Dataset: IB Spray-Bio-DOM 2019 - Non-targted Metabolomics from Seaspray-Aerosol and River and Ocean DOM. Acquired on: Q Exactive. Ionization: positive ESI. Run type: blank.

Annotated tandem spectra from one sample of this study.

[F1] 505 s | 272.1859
109.1013 7 C8H13+
137.0962 3
139.0754 5 C8H11O2+
149.1326 5 C11H17+
151.1484 5 C11H19+
167.1433 4
191.1435 3
193.1588 3
195.1382 100 C12H19O2+
255.1595 49 C14H23O4+
Identity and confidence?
Composition C14H26NO4+; not identified further. Confidence 1.00.

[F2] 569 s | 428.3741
81.0701 4
83.0857 4 C6H11+
95.0857 4
97.1013 3
109.1013 2
309.2793 100 C20H37O2+
311.2949 3
324.3263 3
325.3298 13
428.3736 30 precursor
Identity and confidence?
Composition C25H50NO4+; not identified further. Confidence 0.96.

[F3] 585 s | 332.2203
91.0544 100 C7H7+
119.0855 4
240.2690 59
332.2211 31 precursor
Annotation?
Composition C18H31NNaO3+; not identified further. This ion alone may not settle the call. Confidence 0.95.

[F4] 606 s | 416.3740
81.0702 1
83.0856 1
95.0857 2
97.1013 1
283.2636 13 C18H35O2+
297.2793 100 C19H37O2+
416.3742 26 precursor
Identity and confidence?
Composition C24H50NO4+; not identified further. Confidence 0.98.

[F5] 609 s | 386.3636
81.0702 3
83.0858 2
95.0857 5 C7H11+
97.1016 3
297.2792 100 C19H37O2+
324.3274 3
325.3299 25
338.3792 2
368.3894 14
386.3608 28 precursor
Best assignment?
Composition C23H48NO3+; not identified further. Confidence 0.91.

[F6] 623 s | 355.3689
83.0848 1
85.1004 1
95.0847 1
109.1012 1
199.0735 1
310.3112 1
324.3268 100 C21H42NO+
338.3423 15 C22H44NO+
355.3694 40 precursor
Which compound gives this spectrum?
C22H47N2O+; most likely C22H46N2O as [M+H]+. No structure assigned. Confidence 1.00.
Possible structures for C22H46N2O [M+H]+ (probability): N-[3-(methylamino)propyl]octadecanamide, CCCCCCCCCCCCCCCCCC(=O)NCCCNC: 16% | not listed: 84%

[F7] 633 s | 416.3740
84.0809 2
88.0759 8 C4H10NO+
89.0599 2
95.0857 2
114.0915 13 C6H12NO+
132.1021 100 C6H14NO2+
150.1127 5 C6H16NO3+
297.2785 3
311.2950 81 C20H39O2+
416.3742 66 precursor
Identity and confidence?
Composition C24H50NO4+; not identified further. Likely class: Fatty Acyls. Confidence 1.00.

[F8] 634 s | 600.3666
81.0700 7 C6H9+
85.1015 8 C6H13+
89.0599 19
91.0544 76 C7H7+
95.0855 9 C7H11+
97.1013 6 C7H13+
109.1011 8 C8H13+
133.0862 15
415.2549 5
459.3478 100 C29H47O4+
What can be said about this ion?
[M+H]+ of PE 26:4, C31H54NO8P (rule-based lipid annotation).

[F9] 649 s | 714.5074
81.0702 25 C6H9+
83.0859 12 C6H11+
93.0701 11 C7H9+
95.0857 27 C7H11+
97.1013 7 C7H13+
109.1014 11 C8H13+
121.1014 13 C9H13+
123.1170 6 C9H15+
135.1174 9 C10H15+
573.4885 100 C37H65O4+
Annotation?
PE 34:3, C39H72NO8P, [M+H]+; phosphatidylethanolamine by its class-specific fragments. Only the total of carbons and double bonds is known.

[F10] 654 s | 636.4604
81.0701 13 C6H9+
83.0857 9 C6H11+
85.1014 10 C6H13+
95.0856 23 C7H11+
97.1013 7 C7H13+
109.1013 18 C8H13+
123.1169 7 C9H15+
283.2635 15 C18H35O2+
309.2792 10 C20H37O2+
495.4405 100 C31H59O4+
Best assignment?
PE 28:0, C33H66NO8P, [M+H]+; phosphatidylethanolamine by its class-specific fragments.

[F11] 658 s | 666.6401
81.0702 3
83.0858 4
85.1008 2
95.0858 3
97.1013 2
109.1015 2
283.2636 26 C18H35O2+
309.2792 17 C20H37O2+
311.2948 100 C20H39O2+
666.6376 24 precursor
Best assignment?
Ion formula probably C42H84NO4+. Confidence 0.64.

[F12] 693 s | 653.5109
102.0552 25 C4H8NO2+
120.0657 100 C4H10NO3+
130.0501 15 C5H8NO3+
159.0767 92 C6H11N2O3+
237.2218 49 C16H29O+
266.2483 9 C17H32NO+
294.2434 30 C18H32NO2+
395.2912 37 C22H39N2O4+
413.3015 19 C22H41N2O5+
635.5007 12 C37H67N2O6+
Best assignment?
C37H69N2O7+; most likely C37H68N2O7 as [M+H]+. No structure assigned. Confidence 0.99.
Possible structures for C37H68N2O7 [M+H]+ (probability): COC(=O)C(CO)NC(=O)CNC(=O)CC(CCCCCCCCCCC(C)C)OC(=O)CCC=CCCCCCCCC(C)C (in silico): 11% | CC(C)CCCCCCCC=CCCC(=O)OC(CCCCCCCCCCCC(C)C)CC(=O)NCC(=O)NC(CO)C(=O)O: 5% | not listed: 84%

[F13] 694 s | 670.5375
102.0551 24 C4H8NO2+
120.0657 100 C4H10NO3+
130.0501 10 C5H8NO3+
159.0767 77 C6H11N2O3+
237.2215 46 C16H29O+
294.2430 40 C18H32NO2+
342.2643 11 C19H36NO4+
395.2906 30 C22H39N2O4+
413.3022 21 C22H41N2O5+
635.5003 26 C37H67N2O6+
What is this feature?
Composition C37H72N3O7+; not identified further. This ion alone may not settle the call. Confidence 0.93.

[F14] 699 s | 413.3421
81.0702 11 C6H9+
95.0857 13 C7H11+
109.1014 5 C8H13+
115.0756 15 C6H11O2+
135.1170 8 C10H15+
173.0963 12 C12H13O+
205.1224 8 C13H17O2+
247.2427 8 C18H31+
381.3133 6
413.3422 100 precursor
What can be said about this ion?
Composition C28H45O2+; not identified further. Confidence 1.00.
Possible structures for C28H44O2 [M+H]+ (probability): COC1=CC2=CC(=O)CCC2(C)C2CCC3(C)C(C(C)CCCC(C)C)CCC3C12: 10% | COC1=CC2C(CCC3(C)C(C(C)CCCC(C)C)CCC23)C2(C)CCC(=O)C=C12: 5% | not listed: 85%

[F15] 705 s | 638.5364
81.0702 31 C6H9+
85.1015 15 C6H13+
95.0857 29 C7H11+
107.0856 13 C8H11+
109.1014 13 C8H13+
121.1017 21 C9H13+
283.2635 100 C18H35O2+
311.2948 96 C20H39O2+
585.4873 12 C38H65O4+
603.4969 12 C38H67O5+
Best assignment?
C38H72NO6+; most likely C38H68O6 as [M+NH4]+. No structure assigned. Confidence 0.94.

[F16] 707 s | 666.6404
81.0702 2
83.0857 3
95.0854 4
97.1014 2
109.1015 2
121.1014 1
283.2637 18 C18H35O2+
309.2795 11 C20H37O2+
311.2950 100 C20H39O2+
666.6403 21 precursor
Annotation?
Ion formula probably C42H84NO4+. Confidence 0.64.

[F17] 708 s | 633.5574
84.0810 100 C5H10N+
129.1025 5 C6H13N2O+
144.1022 14 C7H14NO2+
161.1290 3
320.2953 15 C21H38NO+
380.3171 1
397.3434 32 C23H45N2O3+
397.3952 2
601.5283 3
633.5565 6 precursor
Best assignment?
Composition C39H73N2O4+; not identified further. Confidence 0.98.

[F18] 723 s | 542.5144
81.0701 15 C6H9+
95.0858 17 C7H11+
109.1015 12 C8H13+
252.2690 17 C17H34N+
256.2647 11 C16H34NO+
266.2852 14 C18H36N+
270.2795 28 C17H36NO+
284.2955 20 C18H38NO+
506.4948 26 C33H64NO2+
524.5043 100 C33H66NO3+
Which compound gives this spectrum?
C33H68NO4+; most likely C33H67NO4 as [M+H]+. No structure assigned. Likely class: Sphingolipids. Confidence 0.96.

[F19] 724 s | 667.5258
102.0552 27 C4H8NO2+
120.0658 100 C4H10NO3+
130.0500 16 C5H8NO3+
159.0768 88 C6H11N2O3+
280.2638 16 C18H34NO+
308.2586 25 C19H34NO2+
311.2953 37 C20H39O2+
312.2981 25
409.3071 28 C23H41N2O4+
427.3167 17 C23H43N2O5+
Identity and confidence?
C38H71N2O7+; most likely C38H70N2O7 as [M+H]+. No structure assigned. Confidence 0.99.

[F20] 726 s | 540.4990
167.0557 6
252.2691 22 C17H34N+
264.2691 100 C18H34N+
282.2796 10 C18H36NO+
300.0628 6
301.0598 21
302.0610 7
303.0572 10
504.4770 8 C33H62NO2+
522.5222 8
What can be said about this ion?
Composition C33H66NO4+; not identified further. Confidence 1.00.

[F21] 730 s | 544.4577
81.0701 14 C6H9+
83.0857 23 C6H11+
97.1014 15 C7H13+
107.0856 16 C8H11+
135.1169 28 C10H15+
153.1275 100 C10H17O+
163.1481 28 C12H19+
181.1588 72 C12H21O+
185.1537 33 C11H21O2+
213.1854 18 C13H25O2+
Best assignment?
C31H62NO6+; most likely C31H58O6 as [M+NH4]+. No structure assigned. Likely class: Fatty Acyls. Confidence 0.96.

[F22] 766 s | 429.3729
95.0856 6 C7H11+
149.0963 11 C10H13O+
163.1119 20 C11H15O+
165.0912 100 C10H13O2+
175.1119 6 C12H15O+
177.0912 11 C11H13O2+
191.1068 12 C12H15O2+
205.1224 12 C13H17O2+
219.1386 7 C14H19O2+
429.3732 33 precursor
Identity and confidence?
Composition C29H49O2+; not identified further. Likely class: Prenol lipids. Confidence 0.99.

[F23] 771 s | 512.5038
81.0700 10 C6H9+
95.0857 12 C7H11+
109.1011 7 C8H13+
242.2480 33 C15H32NO+
252.2688 26 C17H34N+
270.2793 43 C17H36NO+
288.2891 9 C17H38NO2+
476.4846 5 C32H62NO+
494.4936 100 C32H64NO2+
512.5018 9 precursor
What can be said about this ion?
C32H66NO3+; most likely C32H65NO3 as [M+H]+. No structure assigned. Confidence 1.00.

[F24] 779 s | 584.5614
81.0700 14 C6H9+
83.0857 11 C6H11+
95.0856 15 C7H11+
97.1012 11 C7H13+
109.1012 9 C8H13+
280.3002 28 C19H38N+
298.3109 48 C19H40NO+
548.5413 23 C36H70NO2+
566.5511 100 C36H72NO3+
584.5662 10 precursor
Annotation?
C36H74NO4+; most likely C36H73NO4 as [M+H]+. No structure assigned. Likely class: Sphingolipids. Confidence 0.98.
